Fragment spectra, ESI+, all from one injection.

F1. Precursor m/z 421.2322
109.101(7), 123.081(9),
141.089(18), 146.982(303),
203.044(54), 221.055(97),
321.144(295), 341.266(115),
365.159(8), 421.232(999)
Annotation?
Ion C18H39NaO7P+, likely [M+Na]+ of C18H39O7P; structure open. Class: Organic phosphoric acids and derivatives. RT 623 s.
Candidates for C18H39O7P [M+Na]+, with the chance of each: Tri(butoxyethyl)phosphate, CCCCOCCOP(=O)(OCCOCCCC)OCCOCCCC, p=0.17; not listed, p=0.83
Peak assignments: 141.089 C6H14NaO2+; 146.982 C2H5NaO4P+; 203.044 C6H13NaO4P+; 221.055 C6H15NaO5P+; 321.144 C12H27NaO6P+; 341.266 C18H38NaO4+ (HPO3 lost); 421.232 precursor

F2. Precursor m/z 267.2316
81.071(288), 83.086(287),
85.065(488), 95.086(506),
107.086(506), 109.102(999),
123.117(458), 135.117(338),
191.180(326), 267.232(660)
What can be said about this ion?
Ion C17H31O2+, likely [M+H]+ of C17H30O2; structure open. RT 623 s.
Peak assignments: 81.071 C6H9+; 83.086 C6H11+; 85.065 C5H9O+; 95.086 C7H11+; 107.086 C8H11+; 109.102 C8H13+; 123.117 C9H15+; 135.117 C10H15+; 191.180 C14H23+ (C3H8O2 lost); 267.232 precursor

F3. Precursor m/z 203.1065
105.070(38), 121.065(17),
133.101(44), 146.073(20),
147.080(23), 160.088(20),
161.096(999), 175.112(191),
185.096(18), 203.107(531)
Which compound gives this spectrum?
Ion formula C13H15O2+; adduct and structure open. RT 624 s.
Peak assignments: 133.101 C10H13+ (C3H2O2 lost); 161.096 C11H13O+ (C2H2O lost); 175.112 C12H15O+ (CO lost); 203.107 precursor

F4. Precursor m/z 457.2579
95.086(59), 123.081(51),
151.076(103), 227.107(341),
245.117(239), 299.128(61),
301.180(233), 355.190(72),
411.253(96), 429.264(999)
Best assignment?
Tentative composition C27H37O6+. RT 625 s.
Peak assignments: 95.086 C7H11+; 151.076 C9H11O2+; 227.107 C15H15O2+; 245.117 C15H17O3+; 299.128 C18H19O4+; 301.180 C19H25O3+; 411.253 C26H35O4+ (CH2O2 lost); 429.264 C26H37O5+ (CO lost)

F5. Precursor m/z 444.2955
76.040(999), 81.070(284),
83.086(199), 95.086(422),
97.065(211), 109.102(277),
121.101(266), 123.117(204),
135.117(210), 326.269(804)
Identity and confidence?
Ion C23H42NO7+, likely [M+H]+ of C23H41NO7; structure open. Class: Carboxylic acids and derivatives. RT 630 s.
Peak assignments: 76.040 C2H6NO2+; 81.070 C6H9+; 83.086 C6H11+; 95.086 C7H11+; 97.065 C6H9O+; 109.102 C8H13+; 123.117 C9H15+; 135.117 C10H15+; 326.269 C19H36NO3+

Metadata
MS platform: Q Exactive
Sample metadata: run type: blank; method: positive mode
Project: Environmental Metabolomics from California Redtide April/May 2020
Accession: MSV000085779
